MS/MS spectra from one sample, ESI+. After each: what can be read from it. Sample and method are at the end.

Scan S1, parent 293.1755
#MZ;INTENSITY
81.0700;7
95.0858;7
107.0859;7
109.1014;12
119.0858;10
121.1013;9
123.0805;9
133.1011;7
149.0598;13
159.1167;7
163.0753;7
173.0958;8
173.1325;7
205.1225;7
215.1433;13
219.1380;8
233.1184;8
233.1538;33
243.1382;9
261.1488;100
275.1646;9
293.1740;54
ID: Composition C17H25O4+; not identified further. Eluted at 8.4 min.
Peaks: m/z 293.1740 C17H25O4+ (precursor); m/z 275.1646 C17H23O3+; m/z 261.1488 C16H21O3+; m/z 243.1382 C16H19O2+; m/z 233.1538 C15H21O2+; m/z 233.1184 C14H17O3+; m/z 219.1380 C14H19O2+; m/z 215.1433 C15H19O+; m/z 205.1225 C13H17O2+; m/z 173.1325 C13H17+; m/z 173.0958 C12H13O+; m/z 163.0753 C10H11O2+; m/z 159.1167 C12H15+; m/z 149.0598 C9H9O2+; m/z 133.1011 C10H13+; m/z 121.1013 C9H13+; m/z 119.0858 C9H11+; m/z 109.1014 C8H13+; m/z 107.0859 C8H11+; m/z 95.0858 C7H11+; m/z 81.0700 C6H9+

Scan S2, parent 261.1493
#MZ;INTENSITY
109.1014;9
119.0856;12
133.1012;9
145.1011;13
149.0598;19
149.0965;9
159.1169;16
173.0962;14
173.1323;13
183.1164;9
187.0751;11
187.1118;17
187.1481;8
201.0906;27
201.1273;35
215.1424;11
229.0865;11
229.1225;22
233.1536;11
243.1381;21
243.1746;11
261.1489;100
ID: Composition C16H21O3+; not identified further. Eluted at 8.4 min.
Peaks: m/z 261.1489 C16H21O3+ (precursor); m/z 243.1381 C16H19O2+; m/z 233.1536 C15H21O2+; m/z 229.1225 C15H17O2+; m/z 215.1424 C15H19O+; m/z 201.1273 C14H17O+; m/z 201.0906 C13H13O2+; m/z 187.1481 C14H19+; m/z 187.1118 C13H15O+; m/z 187.0751 C12H11O2+; m/z 183.1164 C14H15+; m/z 173.1323 C13H17+; m/z 173.0962 C12H13O+; m/z 159.1169 C12H15+; m/z 149.0965 C10H13O+; m/z 149.0598 C9H9O2+; m/z 145.1011 C11H13+; m/z 133.1012 C10H13+; m/z 119.0856 C9H11+; m/z 109.1014 C8H13+

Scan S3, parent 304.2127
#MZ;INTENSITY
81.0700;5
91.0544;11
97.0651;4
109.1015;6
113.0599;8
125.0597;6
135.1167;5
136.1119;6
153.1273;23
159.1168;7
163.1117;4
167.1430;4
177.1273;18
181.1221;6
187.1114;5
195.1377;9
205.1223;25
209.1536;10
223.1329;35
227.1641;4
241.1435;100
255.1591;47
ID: Composition C15H30NO5+; not identified further. Eluted at 8.4 min.
Peaks: m/z 255.1591 C14H23O4+; m/z 241.1435 C13H21O4+; m/z 227.1641 C13H23O3+; m/z 223.1329 C13H19O3+; m/z 209.1536 C13H21O2+; m/z 205.1223 C13H17O2+; m/z 195.1377 C12H19O2+; m/z 187.1114 C13H15O+; m/z 177.1273 C12H17O+; m/z 163.1117 C11H15O+; m/z 159.1168 C12H15+; m/z 153.1273 C10H17O+; m/z 135.1167 C10H15+; m/z 125.0597 C7H9O2+; m/z 113.0599 C6H9O2+; m/z 109.1015 C8H13+; m/z 97.0651 C6H9O+; m/z 91.0544 C7H7+; m/z 81.0700 C6H9+

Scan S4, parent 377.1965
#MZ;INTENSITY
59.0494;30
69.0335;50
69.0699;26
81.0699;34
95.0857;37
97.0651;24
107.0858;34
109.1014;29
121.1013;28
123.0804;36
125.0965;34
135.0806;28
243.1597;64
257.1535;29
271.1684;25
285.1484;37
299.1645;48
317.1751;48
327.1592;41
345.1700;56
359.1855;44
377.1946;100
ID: Composition C21H29O6+; not identified further. Eluted at 8.4 min.
Peaks: m/z 377.1946 C21H29O6+ (precursor); m/z 359.1855 C21H27O5+; m/z 345.1700 C20H25O5+; m/z 327.1592 C20H23O4+; m/z 317.1751 C19H25O4+; m/z 299.1645 C19H23O3+; m/z 285.1484 C18H21O3+; m/z 271.1684 C18H23O2+; m/z 257.1535 C17H21O2+; m/z 243.1597 C13H23O4+; m/z 135.0806 C9H11O+; m/z 125.0965 C8H13O+; m/z 121.1013 C9H13+; m/z 109.1014 C8H13+; m/z 107.0858 C8H11+; m/z 97.0651 C6H9O+; m/z 95.0857 C7H11+; m/z 81.0699 C6H9+; m/z 69.0699 C5H9+; m/z 69.0335 C4H5O+; m/z 59.0494 C3H7O+

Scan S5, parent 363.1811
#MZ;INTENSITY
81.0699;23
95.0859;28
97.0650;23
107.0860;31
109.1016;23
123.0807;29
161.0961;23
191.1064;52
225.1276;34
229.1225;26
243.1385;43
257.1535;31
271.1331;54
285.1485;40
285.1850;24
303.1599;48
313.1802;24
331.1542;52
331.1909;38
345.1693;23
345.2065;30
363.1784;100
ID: No annotation. Eluted at 8.5 min.

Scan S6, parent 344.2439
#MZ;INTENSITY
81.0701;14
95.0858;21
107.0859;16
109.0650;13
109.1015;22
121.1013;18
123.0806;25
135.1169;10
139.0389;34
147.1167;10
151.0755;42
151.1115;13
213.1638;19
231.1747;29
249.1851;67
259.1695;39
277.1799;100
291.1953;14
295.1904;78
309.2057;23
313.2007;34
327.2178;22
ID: Composition C18H34NO5+; not identified further. Eluted at 8.5 min.
Peaks: m/z 327.2178 C18H31O5+; m/z 313.2007 C17H29O5+; m/z 309.2057 C18H29O4+; m/z 295.1904 C17H27O4+; m/z 291.1953 C18H27O3+; m/z 277.1799 C17H25O3+; m/z 259.1695 C17H23O2+; m/z 249.1851 C16H25O2+; m/z 231.1747 C16H23O+; m/z 213.1638 C16H21+; m/z 151.1115 C10H15O+; m/z 151.0755 C9H11O2+; m/z 147.1167 C11H15+; m/z 139.0389 C7H7O3+; m/z 135.1169 C10H15+; m/z 121.1013 C9H13+; m/z 109.1015 C8H13+; m/z 109.0650 C7H9O+; m/z 107.0859 C8H11+; m/z 95.0858 C7H11+; m/z 81.0701 C6H9+

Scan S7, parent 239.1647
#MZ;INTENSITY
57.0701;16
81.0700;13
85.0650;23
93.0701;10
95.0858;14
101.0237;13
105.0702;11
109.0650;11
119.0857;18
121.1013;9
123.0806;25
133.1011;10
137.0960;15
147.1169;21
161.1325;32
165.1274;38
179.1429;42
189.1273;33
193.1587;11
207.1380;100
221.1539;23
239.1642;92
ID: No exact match. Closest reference: Methyl jasmonate, CCC=CCC1C(=O)CCC1CC(=O)OC ([M+H]+ 225.1485), shifted by +14.0157 (+CH2). So [M+H]+ of C14H22O3. Likely change: one more CH2 (methylated form or homolog). The scaffold is a hypothesis. Eluted at 8.5 min.
Peaks: m/z 239.1642 C14H23O3+ (precursor); m/z 221.1539 C14H21O2+; m/z 207.1380 C13H19O2+; m/z 189.1273 C13H17O+; m/z 179.1429 C12H19O+; m/z 165.1274 C11H17O+; m/z 161.1325 C12H17+; m/z 147.1169 C11H15+; m/z 137.0960 C9H13O+; m/z 133.1011 C10H13+; m/z 121.1013 C9H13+; m/z 119.0857 C9H11+; m/z 109.0650 C7H9O+; m/z 105.0702 C8H9+; m/z 95.0858 C7H11+; m/z 93.0701 C7H9+; m/z 85.0650 C5H9O+; m/z 81.0700 C6H9+; m/z 57.0701 C4H9+

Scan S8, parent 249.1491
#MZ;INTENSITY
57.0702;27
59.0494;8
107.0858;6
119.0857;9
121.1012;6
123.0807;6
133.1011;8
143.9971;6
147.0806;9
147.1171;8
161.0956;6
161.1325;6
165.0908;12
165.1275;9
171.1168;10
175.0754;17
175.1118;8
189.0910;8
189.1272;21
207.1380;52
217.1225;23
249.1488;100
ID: Composition C15H21O3+; not identified further. Eluted at 8.5 min.
Peaks: m/z 249.1488 C15H21O3+ (precursor); m/z 217.1225 C14H17O2+; m/z 207.1380 C13H19O2+; m/z 189.1272 C13H17O+; m/z 189.0910 C12H13O2+; m/z 175.1118 C12H15O+; m/z 175.0754 C11H11O2+; m/z 171.1168 C13H15+; m/z 165.1275 C11H17O+; m/z 165.0908 C10H13O2+; m/z 161.1325 C12H17+; m/z 161.0956 C11H13O+; m/z 147.1171 C11H15+; m/z 147.0806 C10H11O+; m/z 133.1011 C10H13+; m/z 121.1012 C9H13+; m/z 119.0857 C9H11+; m/z 107.0858 C8H11+; m/z 59.0494 C3H7O+; m/z 57.0702 C4H9+

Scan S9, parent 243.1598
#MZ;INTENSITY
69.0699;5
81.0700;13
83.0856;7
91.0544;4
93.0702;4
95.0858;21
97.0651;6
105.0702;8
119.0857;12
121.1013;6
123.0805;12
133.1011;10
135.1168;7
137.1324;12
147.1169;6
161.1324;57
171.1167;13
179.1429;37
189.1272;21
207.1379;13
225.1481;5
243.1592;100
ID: Composition C13H23O4+; not identified further. Eluted at 8.5 min.
Peaks: m/z 243.1592 C13H23O4+ (precursor); m/z 225.1481 C13H21O3+; m/z 207.1379 C13H19O2+; m/z 189.1272 C13H17O+; m/z 179.1429 C12H19O+; m/z 171.1167 C13H15+; m/z 161.1324 C12H17+; m/z 147.1169 C11H15+; m/z 137.1324 C10H17+; m/z 135.1168 C10H15+; m/z 133.1011 C10H13+; m/z 121.1013 C9H13+; m/z 119.0857 C9H11+; m/z 105.0702 C8H9+; m/z 97.0651 C6H9O+; m/z 95.0858 C7H11+; m/z 93.0702 C7H9+; m/z 91.0544 C7H7+; m/z 83.0856 C6H11+; m/z 81.0700 C6H9+; m/z 69.0699 C5H9+

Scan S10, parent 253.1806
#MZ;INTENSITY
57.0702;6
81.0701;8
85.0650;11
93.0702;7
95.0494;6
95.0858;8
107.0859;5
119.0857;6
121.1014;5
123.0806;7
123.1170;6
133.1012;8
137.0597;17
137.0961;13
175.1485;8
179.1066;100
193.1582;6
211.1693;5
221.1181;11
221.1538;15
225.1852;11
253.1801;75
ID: Composition C15H25O3+; not identified further. Eluted at 8.5 min.
Peaks: m/z 253.1801 C15H25O3+ (precursor); m/z 225.1852 C14H25O2+; m/z 221.1538 C14H21O2+; m/z 211.1693 C13H23O2+; m/z 193.1582 C13H21O+; m/z 179.1066 C11H15O2+; m/z 175.1485 C13H19+; m/z 137.0961 C9H13O+; m/z 137.0597 C8H9O2+; m/z 133.1012 C10H13+; m/z 123.1170 C9H15+; m/z 121.1014 C9H13+; m/z 119.0857 C9H11+; m/z 107.0859 C8H11+; m/z 95.0858 C7H11+; m/z 95.0494 C6H7O+; m/z 93.0702 C7H9+; m/z 85.0650 C5H9O+; m/z 81.0701 C6H9+; m/z 57.0702 C4H9+

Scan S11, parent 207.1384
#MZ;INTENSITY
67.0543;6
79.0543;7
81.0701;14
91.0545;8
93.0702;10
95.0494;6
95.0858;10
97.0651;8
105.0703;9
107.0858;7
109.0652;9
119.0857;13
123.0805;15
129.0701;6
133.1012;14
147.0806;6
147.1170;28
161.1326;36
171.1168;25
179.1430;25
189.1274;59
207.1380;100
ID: Composition C13H19O2+; not identified further. Eluted at 8.5 min.
Peaks: m/z 207.1380 C13H19O2+ (precursor); m/z 189.1274 C13H17O+; m/z 179.1430 C12H19O+; m/z 171.1168 C13H15+; m/z 161.1326 C12H17+; m/z 147.1170 C11H15+; m/z 147.0806 C10H11O+; m/z 133.1012 C10H13+; m/z 129.0701 C10H9+; m/z 119.0857 C9H11+; m/z 109.0652 C7H9O+; m/z 107.0858 C8H11+; m/z 105.0703 C8H9+; m/z 97.0651 C6H9O+; m/z 95.0858 C7H11+; m/z 95.0494 C6H7O+; m/z 93.0702 C7H9+; m/z 91.0545 C7H7+; m/z 81.0701 C6H9+; m/z 79.0543 C6H7+; m/z 67.0543 C5H7+

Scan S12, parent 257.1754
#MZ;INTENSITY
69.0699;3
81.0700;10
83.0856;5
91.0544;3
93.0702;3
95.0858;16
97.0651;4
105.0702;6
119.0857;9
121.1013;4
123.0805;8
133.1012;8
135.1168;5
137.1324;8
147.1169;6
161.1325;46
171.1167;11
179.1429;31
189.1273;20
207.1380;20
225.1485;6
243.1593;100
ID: Composition C14H25O4+; not identified further. Eluted at 8.5 min.
Peaks: m/z 243.1593 C13H23O4+; m/z 225.1485 C13H21O3+; m/z 207.1380 C13H19O2+; m/z 189.1273 C13H17O+; m/z 179.1429 C12H19O+; m/z 171.1167 C13H15+; m/z 161.1325 C12H17+; m/z 147.1169 C11H15+; m/z 137.1324 C10H17+; m/z 135.1168 C10H15+; m/z 133.1012 C10H13+; m/z 121.1013 C9H13+; m/z 119.0857 C9H11+; m/z 105.0702 C8H9+; m/z 97.0651 C6H9O+; m/z 95.0858 C7H11+; m/z 83.0856 C6H11+; m/z 81.0700 C6H9+

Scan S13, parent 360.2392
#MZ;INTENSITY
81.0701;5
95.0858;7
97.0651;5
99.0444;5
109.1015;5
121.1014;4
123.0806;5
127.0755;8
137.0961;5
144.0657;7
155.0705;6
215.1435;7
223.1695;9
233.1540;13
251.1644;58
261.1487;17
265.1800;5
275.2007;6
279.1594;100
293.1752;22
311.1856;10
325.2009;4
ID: Likely formula C18H30O6 ([M+NH4]+, ion C18H34NO6+). Eluted at 8.5 min.
Peaks: m/z 325.2009 C18H29O5+; m/z 311.1856 C17H27O5+; m/z 293.1752 C17H25O4+; m/z 279.1594 C16H23O4+; m/z 265.1800 C16H25O3+; m/z 261.1487 C16H21O3+; m/z 251.1644 C15H23O3+; m/z 233.1540 C15H21O2+; m/z 223.1695 C14H23O2+; m/z 215.1435 C15H19O+; m/z 155.0705 C8H11O3+; m/z 137.0961 C9H13O+; m/z 127.0755 C7H11O2+; m/z 121.1014 C9H13+; m/z 109.1015 C8H13+; m/z 99.0444 C5H7O2+; m/z 97.0651 C6H9O+; m/z 95.0858 C7H11+; m/z 81.0701 C6H9+

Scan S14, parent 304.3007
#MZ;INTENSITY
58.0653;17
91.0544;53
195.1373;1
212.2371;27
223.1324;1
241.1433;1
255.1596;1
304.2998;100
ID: Composition C21H38N+; not identified further. Eluted at 8.5 min.
Peaks: m/z 304.2998 C21H38N+ (precursor); m/z 212.2371 C14H30N+; m/z 91.0544 C7H7+; m/z 58.0653 C3H8N+

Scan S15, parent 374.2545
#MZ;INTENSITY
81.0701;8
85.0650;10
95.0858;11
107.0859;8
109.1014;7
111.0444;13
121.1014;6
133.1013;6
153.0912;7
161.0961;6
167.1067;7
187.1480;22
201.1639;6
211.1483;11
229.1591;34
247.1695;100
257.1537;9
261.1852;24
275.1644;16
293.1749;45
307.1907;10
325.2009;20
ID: Likely formula C19H32O6 ([M+NH4]+, ion C19H36NO6+). Eluted at 8.5 min.
Peaks: m/z 325.2009 C18H29O5+; m/z 307.1907 C18H27O4+; m/z 293.1749 C17H25O4+; m/z 275.1644 C17H23O3+; m/z 261.1852 C17H25O2+; m/z 257.1537 C17H21O2+; m/z 247.1695 C16H23O2+; m/z 229.1591 C16H21O+; m/z 211.1483 C16H19+; m/z 201.1639 C15H21+; m/z 187.1480 C14H19+; m/z 167.1067 C10H15O2+; m/z 161.0961 C11H13O+; m/z 153.0912 C9H13O2+; m/z 133.1013 C10H13+; m/z 121.1014 C9H13+; m/z 111.0444 C6H7O2+; m/z 109.1014 C8H13+; m/z 107.0859 C8H11+; m/z 95.0858 C7H11+; m/z 85.0650 C5H9O+; m/z 81.0701 C6H9+

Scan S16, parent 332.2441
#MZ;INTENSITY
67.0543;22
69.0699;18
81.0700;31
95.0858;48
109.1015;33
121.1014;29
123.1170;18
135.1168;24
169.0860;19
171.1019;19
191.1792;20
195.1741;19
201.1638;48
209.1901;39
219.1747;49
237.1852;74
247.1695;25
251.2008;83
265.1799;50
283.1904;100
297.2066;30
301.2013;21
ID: Likely formula C17H30O5 ([M+NH4]+, ion C17H34NO5+). Eluted at 8.6 min.
Peaks: m/z 301.2013 C16H29O5+; m/z 297.2066 C17H29O4+; m/z 283.1904 C16H27O4+; m/z 265.1799 C16H25O3+; m/z 251.2008 C16H27O2+; m/z 247.1695 C16H23O2+; m/z 237.1852 C15H25O2+; m/z 219.1747 C15H23O+; m/z 209.1901 C14H25O+; m/z 201.1638 C15H21+; m/z 195.1741 C13H23O+; m/z 191.1792 C14H23+; m/z 171.1019 C9H15O3+; m/z 169.0860 C9H13O3+; m/z 135.1168 C10H15+; m/z 123.1170 C9H15+; m/z 121.1014 C9H13+; m/z 109.1015 C8H13+; m/z 95.0858 C7H11+; m/z 81.0700 C6H9+; m/z 69.0699 C5H9+; m/z 67.0543 C5H7+

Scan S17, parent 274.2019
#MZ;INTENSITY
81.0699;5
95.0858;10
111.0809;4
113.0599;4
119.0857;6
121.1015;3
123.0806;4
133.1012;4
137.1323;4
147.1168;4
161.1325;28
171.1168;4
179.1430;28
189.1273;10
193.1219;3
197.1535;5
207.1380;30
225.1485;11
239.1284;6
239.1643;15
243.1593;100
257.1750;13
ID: Composition C14H28NO4+; not identified further. Eluted at 8.6 min.
Peaks: m/z 257.1750 C14H25O4+; m/z 243.1593 C13H23O4+; m/z 239.1643 C14H23O3+; m/z 225.1485 C13H21O3+; m/z 207.1380 C13H19O2+; m/z 197.1535 C12H21O2+; m/z 189.1273 C13H17O+; m/z 179.1430 C12H19O+; m/z 171.1168 C13H15+; m/z 161.1325 C12H17+; m/z 137.1323 C10H17+; m/z 119.0857 C9H11+; m/z 113.0599 C6H9O2+; m/z 111.0809 C7H11O+; m/z 95.0858 C7H11+; m/z 81.0699 C6H9+

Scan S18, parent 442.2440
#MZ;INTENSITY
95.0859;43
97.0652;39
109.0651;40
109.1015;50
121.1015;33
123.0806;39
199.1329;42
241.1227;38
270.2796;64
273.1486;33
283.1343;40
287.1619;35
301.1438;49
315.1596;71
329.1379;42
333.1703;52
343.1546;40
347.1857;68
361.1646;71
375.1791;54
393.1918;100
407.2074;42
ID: Likely formula C22H32O8 ([M+NH4]+, ion C22H36NO8+). Eluted at 8.6 min.
Peaks: m/z 407.2074 C22H31O7+; m/z 393.1918 C21H29O7+; m/z 375.1791 C21H27O6+; m/z 361.1646 C20H25O6+; m/z 347.1857 C20H27O5+; m/z 343.1546 C20H23O5+; m/z 333.1703 C19H25O5+; m/z 329.1379 C19H21O5+; m/z 315.1596 C19H23O4+; m/z 241.1227 C16H17O2+; m/z 199.1329 C11H19O3+; m/z 121.1015 C9H13+; m/z 109.1015 C8H13+; m/z 109.0651 C7H9O+; m/z 97.0652 C6H9O+; m/z 95.0859 C7H11+

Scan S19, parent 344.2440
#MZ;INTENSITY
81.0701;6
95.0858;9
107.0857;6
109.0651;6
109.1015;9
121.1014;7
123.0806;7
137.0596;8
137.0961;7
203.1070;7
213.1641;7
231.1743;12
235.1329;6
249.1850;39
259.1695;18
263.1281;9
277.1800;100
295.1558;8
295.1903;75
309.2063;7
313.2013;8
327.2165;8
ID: Likely formula C18H30O5 ([M+NH4]+, ion C18H34NO5+). Eluted at 8.6 min.
Peaks: m/z 327.2165 C18H31O5+; m/z 313.2013 C17H29O5+; m/z 309.2063 C18H29O4+; m/z 295.1903 C17H27O4+; m/z 277.1800 C17H25O3+; m/z 259.1695 C17H23O2+; m/z 249.1850 C16H25O2+; m/z 231.1743 C16H23O+; m/z 213.1641 C16H21+; m/z 137.0961 C9H13O+; m/z 137.0596 C8H9O2+; m/z 121.1014 C9H13+; m/z 109.1015 C8H13+; m/z 109.0651 C7H9O+; m/z 107.0857 C8H11+; m/z 95.0858 C7H11+; m/z 81.0701 C6H9+

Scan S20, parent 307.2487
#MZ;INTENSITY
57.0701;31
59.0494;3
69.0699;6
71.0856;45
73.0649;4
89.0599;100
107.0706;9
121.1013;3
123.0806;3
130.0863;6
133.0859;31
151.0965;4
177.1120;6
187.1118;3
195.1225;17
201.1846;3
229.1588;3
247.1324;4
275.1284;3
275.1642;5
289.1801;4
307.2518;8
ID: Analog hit: 3,6,9,12-Tetraoxatetracosan-1-ol | CCCCCCCCCCCCOCCOCCOCCOCCO | [M+H]+ | delta -56.0626 | -C4H8. Likely C16H34O5, observed as [M+H]+. The scaffold is a hypothesis. Eluted at 8.6 min.
Peaks: m/z 307.2518 C16H35O5+ (precursor); m/z 201.1846 C12H25O2+; m/z 195.1225 C8H19O5+; m/z 177.1120 C8H17O4+; m/z 151.0965 C6H15O4+; m/z 133.0859 C6H13O3+; m/z 107.0706 C4H11O3+; m/z 89.0599 C4H9O2+; m/z 73.0649 C4H9O+; m/z 71.0856 C5H11+; m/z 69.0699 C5H9+; m/z 57.0701 C4H9+

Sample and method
Listed for the study as a whole: environmental samples, Synechococcus
Mass spectrometer: Q Exactive
Method: positive mode, Q Exactive, MS2 DDA
Material: marine DOM extract with 5 ug/mL algae extract added
Dataset: DOM LCMS Interlab Ring Trial - Lab 2
Keywords: Interlab DOM LCMS ring trial
